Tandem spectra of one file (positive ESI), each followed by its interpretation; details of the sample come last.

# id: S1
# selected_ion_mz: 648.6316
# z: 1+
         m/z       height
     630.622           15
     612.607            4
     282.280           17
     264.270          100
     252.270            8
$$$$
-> ceramide; Cer 18:1;O2/24:1; C42H81NO3; [M+H]+. Eluted at 13.8 min. Energy setting: 25.
Fragment ions: 630.622 C42H80NO2+ (H2O lost); 282.280 C18H36NO+; 252.270 C17H34N+

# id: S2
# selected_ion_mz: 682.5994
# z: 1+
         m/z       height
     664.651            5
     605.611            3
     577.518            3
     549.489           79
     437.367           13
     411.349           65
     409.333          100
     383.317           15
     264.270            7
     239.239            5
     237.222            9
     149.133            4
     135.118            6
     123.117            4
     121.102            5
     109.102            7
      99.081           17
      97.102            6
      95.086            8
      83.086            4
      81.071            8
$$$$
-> Lipid: TG 38:1 (C41H76O6, [M+NH4]+). Sum composition; the individual chains are not resolved. Eluted at 13.9 min. Energy setting: 25.
Fragment ions: 437.367 C27H49O4+; 411.349 C25H47O4+; 409.333 C25H45O4+; 383.317 C23H43O4+; 264.270 C18H34N+; 239.239 C16H31O+; 237.222 C16H29O+; 135.118 C10H15+; 121.102 C9H13+; 109.102 C8H13+; 99.081 C6H11O+; 97.102 C7H13+; 95.086 C7H11+; 83.086 C6H11+; 81.071 C6H9+

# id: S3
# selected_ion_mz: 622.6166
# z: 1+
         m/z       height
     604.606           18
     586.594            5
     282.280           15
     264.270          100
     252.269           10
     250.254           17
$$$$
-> Lipid: Cer 18:1;O2/22:0 (C40H79NO3, [M+H]+). Eluted at 13.7 min. Energy setting: 25.
Fragment ions: 604.606 C40H78NO2+ (H2O lost); 282.280 C18H36NO+; 250.254 C17H32N+

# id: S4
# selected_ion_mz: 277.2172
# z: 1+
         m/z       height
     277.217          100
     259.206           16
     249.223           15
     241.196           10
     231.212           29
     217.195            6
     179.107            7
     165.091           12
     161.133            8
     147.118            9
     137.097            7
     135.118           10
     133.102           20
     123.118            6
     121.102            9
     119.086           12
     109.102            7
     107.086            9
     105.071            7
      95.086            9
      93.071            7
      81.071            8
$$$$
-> Composition C18H29O2+; not identified further. Confidence 1.00. Eluted at 13.8 min. Energy setting: 25.
Fragment ions: 277.217 C18H29O2+ precursor; 249.223 C17H29O+ (CO lost); 241.196 C18H25+ (2 H2O lost); 231.212 C17H27+ (CH2O2 lost); 179.107 C11H15O2+ (C7H14 lost); 165.091 C10H13O2+; 161.133 C12H17+; 147.118 C11H15+; 137.097 C9H13O+; 135.118 C10H15+; 133.102 C10H13+; 123.118 C9H15+; 121.102 C9H13+; 119.086 C9H11+; 109.102 C8H13+; 107.086 C8H11+; 105.071 C8H9+; 95.086 C7H11+; 93.071 C7H9+; 81.071 C6H9+

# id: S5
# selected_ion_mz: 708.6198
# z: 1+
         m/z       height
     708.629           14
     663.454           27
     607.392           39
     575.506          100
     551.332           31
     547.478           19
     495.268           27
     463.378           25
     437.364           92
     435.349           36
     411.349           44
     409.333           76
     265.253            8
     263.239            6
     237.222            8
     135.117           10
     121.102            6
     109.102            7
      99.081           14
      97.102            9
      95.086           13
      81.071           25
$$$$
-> Lipid: TG 40:2 (C43H78O6, [M+NH4]+). Eluted at 13.9 min. Energy setting: 25.
Fragment ions: 575.506 C37H67O4+; 547.478 C35H63O4+; 437.364 C27H49O4+; 435.349 C27H47O4+; 411.349 C25H47O4+; 409.333 C25H45O4+; 263.239 C18H31O+; 135.117 C10H15+; 121.102 C9H13+; 109.102 C8H13+; 99.081 C6H11O+; 97.102 C7H13+; 95.086 C7H11+; 81.071 C6H9+

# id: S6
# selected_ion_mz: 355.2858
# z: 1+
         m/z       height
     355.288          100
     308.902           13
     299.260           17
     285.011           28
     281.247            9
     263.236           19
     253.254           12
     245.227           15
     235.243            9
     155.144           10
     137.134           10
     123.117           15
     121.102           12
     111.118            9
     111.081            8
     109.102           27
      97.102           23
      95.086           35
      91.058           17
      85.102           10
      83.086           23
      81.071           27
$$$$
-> Composition C21H39O4+; not identified further. Confidence 1.00. Eluted at 13.9 min. Energy setting: 25.
Fragment ions: 355.288 C21H39O4+ precursor; 299.260 C18H35O3+ (C3H4O lost); 253.254 C17H33O+; 235.243 C17H31+; 155.144 C10H19O+; 137.134 C10H17+; 123.117 C9H15+; 121.102 C9H13+; 111.118 C8H15+; 111.081 C7H11O+; 109.102 C8H13+; 97.102 C7H13+; 95.086 C7H11+; 85.102 C6H13+; 83.086 C6H11+; 81.071 C6H9+

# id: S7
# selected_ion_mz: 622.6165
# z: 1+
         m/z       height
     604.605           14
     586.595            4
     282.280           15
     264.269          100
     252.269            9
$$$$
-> Head-group and chain ions give ceramide: Cer 18:1;O2/22:0, C40H79NO3, [M+H]+. Double-bond positions are not determined. Eluted at 13.8 min. Energy setting: 25.
Fragment ions: 604.605 C40H78NO2+ (H2O lost); 586.595 C40H76NO+ (2 H2O lost); 252.269 C17H34N+

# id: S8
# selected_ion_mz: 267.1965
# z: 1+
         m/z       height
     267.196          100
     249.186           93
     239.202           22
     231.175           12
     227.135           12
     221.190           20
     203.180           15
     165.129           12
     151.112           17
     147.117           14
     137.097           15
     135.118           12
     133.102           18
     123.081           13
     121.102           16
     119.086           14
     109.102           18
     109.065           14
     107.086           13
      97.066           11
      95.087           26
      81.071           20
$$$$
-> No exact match. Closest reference: FA 18:2;O ([M+H]+ 297.2424), shifted by -30.0470 (-C2H6). 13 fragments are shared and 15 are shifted. So [M+H]+ of C16H26O3. The scaffold is a hypothesis. Eluted at 13.9 min. Energy setting: 25.
Fragment ions: 267.196 C16H27O3+ precursor; 249.186 C16H25O2+ (H2O lost); 231.175 C16H23O+ (2 H2O lost); 203.180 C15H23+ (CH2O2 + H2O lost); 165.129 C11H17O+; 151.112 C10H15O+; 147.117 C11H15+; 137.097 C9H13O+; 135.118 C10H15+; 133.102 C10H13+; 123.081 C8H11O+; 121.102 C9H13+; 119.086 C9H11+; 109.102 C8H13+; 109.065 C7H9O+; 107.086 C8H11+; 97.066 C6H9O+; 95.087 C7H11+; 81.071 C6H9+

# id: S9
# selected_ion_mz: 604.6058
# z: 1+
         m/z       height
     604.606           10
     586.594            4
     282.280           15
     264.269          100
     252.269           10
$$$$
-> The ion is best explained as C40H78NO2+. Eluted at 13.8 min. Energy setting: 25.

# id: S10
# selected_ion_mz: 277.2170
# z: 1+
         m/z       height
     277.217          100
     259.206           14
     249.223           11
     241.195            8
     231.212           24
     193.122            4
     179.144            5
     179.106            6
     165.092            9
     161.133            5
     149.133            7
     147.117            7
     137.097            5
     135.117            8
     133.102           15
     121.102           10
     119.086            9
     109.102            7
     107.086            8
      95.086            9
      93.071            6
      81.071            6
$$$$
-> Composition C18H29O2+; not identified further. Confidence 1.00. Eluted at 13.9 min. Energy setting: 25.
Fragment ions: 277.217 C18H29O2+ precursor; 249.223 C17H29O+ (CO lost); 231.212 C17H27+ (CH2O2 lost); 179.144 C12H19O+ (C6H10O lost); 165.092 C10H13O2+; 161.133 C12H17+; 149.133 C11H17+; 147.117 C11H15+; 137.097 C9H13O+; 135.117 C10H15+; 133.102 C10H13+; 121.102 C9H13+; 119.086 C9H11+; 109.102 C8H13+; 107.086 C8H11+; 95.086 C7H11+; 93.071 C7H9+; 81.071 C6H9+

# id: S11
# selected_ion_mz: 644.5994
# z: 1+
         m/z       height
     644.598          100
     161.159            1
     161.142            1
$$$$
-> Lipid Cer 40:1;O2 (C40H79NO3, [M+Na]+); chains and positions are not fixed. Another ion of the same compound would help confirm this. Confidence 0.93. Eluted at 13.8 min. Energy setting: 25.

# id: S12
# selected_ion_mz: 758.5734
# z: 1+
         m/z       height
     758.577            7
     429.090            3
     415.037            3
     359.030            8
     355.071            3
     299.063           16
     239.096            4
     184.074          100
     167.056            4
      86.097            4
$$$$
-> [M+H]+ of PC 34:2, C42H80NO8P (rule-based lipid annotation). Sum composition; the individual chains are not resolved. Eluted at 13.7 min. Energy setting: 25.
Fragment ions: 758.577 C42H81NO8P+ precursor; 184.074 C5H15NO4P+

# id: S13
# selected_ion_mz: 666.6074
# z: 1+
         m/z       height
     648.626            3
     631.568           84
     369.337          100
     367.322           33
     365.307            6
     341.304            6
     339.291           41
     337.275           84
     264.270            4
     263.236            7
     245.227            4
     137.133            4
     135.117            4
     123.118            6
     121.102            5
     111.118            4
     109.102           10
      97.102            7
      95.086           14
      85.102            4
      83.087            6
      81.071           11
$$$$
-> [M+NH4]+ of DG 38:2, C41H76O5 (rule-based lipid annotation). Sum composition; the individual chains are not resolved. Eluted at 13.7 min. Energy setting: 25.
Fragment ions: 631.568 C41H75O4+ (H2O + NH3 lost); 367.322 C23H43O3+; 365.307 C23H41O3+; 339.291 C21H39O3+; 137.133 C10H17+; 135.117 C10H15+; 123.118 C9H15+; 121.102 C9H13+; 109.102 C8H13+; 97.102 C7H13+; 95.086 C7H11+; 83.087 C6H11+; 81.071 C6H9+

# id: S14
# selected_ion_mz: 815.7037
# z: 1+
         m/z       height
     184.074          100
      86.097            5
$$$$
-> Lipid SM 42:1;O2 (C47H95N2O6P, [M+H]+); chains and positions are not fixed. Confidence 0.92. Eluted at 13.8 min. Energy setting: 25.
Fragment ions: 184.074 C5H15NO4P+; 86.097 C5H12N+

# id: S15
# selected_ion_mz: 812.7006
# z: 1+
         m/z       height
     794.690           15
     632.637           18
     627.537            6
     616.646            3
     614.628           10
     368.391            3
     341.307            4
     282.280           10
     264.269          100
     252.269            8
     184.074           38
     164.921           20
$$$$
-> Lipid: HexCer 18:1;O2/24:0 (C48H93NO8, [M+H]+). Eluted at 13.8 min. Energy setting: 25.
Fragment ions: 632.637 C42H82NO2+; 614.628 C42H80NO+

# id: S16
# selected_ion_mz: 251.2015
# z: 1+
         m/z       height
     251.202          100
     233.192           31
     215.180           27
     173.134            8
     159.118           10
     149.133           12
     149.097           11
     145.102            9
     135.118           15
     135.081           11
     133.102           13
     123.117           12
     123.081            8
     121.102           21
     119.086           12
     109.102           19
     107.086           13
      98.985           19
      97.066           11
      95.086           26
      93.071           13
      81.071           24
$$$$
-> Composition C16H27O2+; not identified further. Confidence 1.00. Eluted at 13.8 min. Energy setting: 25.
Fragment ions: 251.202 C16H27O2+ precursor; 233.192 C16H25O+ (H2O lost); 173.134 C13H17+ (C3H10O2 lost); 149.133 C11H17+; 149.097 C10H13O+; 135.118 C10H15+; 135.081 C9H11O+; 133.102 C10H13+; 123.117 C9H15+; 123.081 C8H11O+; 121.102 C9H13+; 119.086 C9H11+; 109.102 C8H13+; 107.086 C8H11+; 97.066 C6H9O+; 95.086 C7H11+; 93.071 C7H9+; 81.071 C6H9+

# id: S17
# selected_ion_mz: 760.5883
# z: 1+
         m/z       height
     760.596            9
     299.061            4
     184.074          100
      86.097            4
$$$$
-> phosphatidylcholine; PC 34:1; C42H82NO8P; [M+H]+. Eluted at 13.7 min. Energy setting: 25.
Fragment ions: 760.596 C42H83NO8P+ precursor; 184.074 C5H15NO4P+

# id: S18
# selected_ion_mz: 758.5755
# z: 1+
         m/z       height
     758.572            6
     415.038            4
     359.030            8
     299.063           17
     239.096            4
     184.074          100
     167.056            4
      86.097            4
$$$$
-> Fragments are those of a phosphatidylcholine. Mass fits PC 34:2, C42H80NO8P, as [M+H]+. Eluted at 13.9 min. Energy setting: 25.
Fragment ions: 758.572 C42H81NO8P+ precursor; 184.074 C5H15NO4P+

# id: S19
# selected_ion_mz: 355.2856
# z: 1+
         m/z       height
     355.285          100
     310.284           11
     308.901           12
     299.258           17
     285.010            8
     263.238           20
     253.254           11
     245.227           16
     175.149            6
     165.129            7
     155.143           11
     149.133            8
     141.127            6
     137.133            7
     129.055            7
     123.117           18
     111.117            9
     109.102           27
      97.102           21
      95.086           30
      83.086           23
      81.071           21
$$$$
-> Composition C21H39O4+; not identified further. Confidence 0.99. Eluted at 13.7 min. Energy setting: 25.
Fragment ions: 355.285 C21H39O4+ precursor; 263.238 C18H31O+ (C3H8O3 lost); 253.254 C17H33O+; 175.149 C13H19+; 165.129 C11H17O+; 155.143 C10H19O+; 149.133 C11H17+; 137.133 C10H17+; 129.055 C6H9O3+; 123.117 C9H15+; 111.117 C8H15+; 109.102 C8H13+; 97.102 C7H13+; 95.086 C7H11+; 83.086 C6H11+; 81.071 C6H9+

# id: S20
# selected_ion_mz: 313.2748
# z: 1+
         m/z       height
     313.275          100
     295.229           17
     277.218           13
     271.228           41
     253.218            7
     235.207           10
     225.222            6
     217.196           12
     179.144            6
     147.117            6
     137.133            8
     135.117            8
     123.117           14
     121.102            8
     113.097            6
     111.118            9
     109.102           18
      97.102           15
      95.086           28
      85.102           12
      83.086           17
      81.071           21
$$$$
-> Composition C19H37O3+; not identified further. May be an in-source fragment. Confidence 0.99. Eluted at 13.9 min. Energy setting: 25.
Fragment ions: 313.275 C19H37O3+ precursor; 271.228 C16H31O3+ (C3H6 lost); 253.218 C16H29O2+ (C3H8O lost); 235.207 C16H27O+ (C3H10O2 lost); 225.222 C15H29O+ (C4H8O2 lost); 147.117 C11H15+; 137.133 C10H17+; 135.117 C10H15+; 123.117 C9H15+; 121.102 C9H13+; 113.097 C7H13O+; 111.118 C8H15+; 109.102 C8H13+; 97.102 C7H13+; 95.086 C7H11+; 85.102 C6H13+; 83.086 C6H11+; 81.071 C6H9+

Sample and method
MS platform: Thermo Q Exactive Plus Orbitrap
Method: positive mode, reversed phase C18
Run type: pooled QC
Run details: material: Liver; chromatography: Reversed phase; ACQUITY UPLC CSH C18 (100 x 2.1mm,1.7um)
Title: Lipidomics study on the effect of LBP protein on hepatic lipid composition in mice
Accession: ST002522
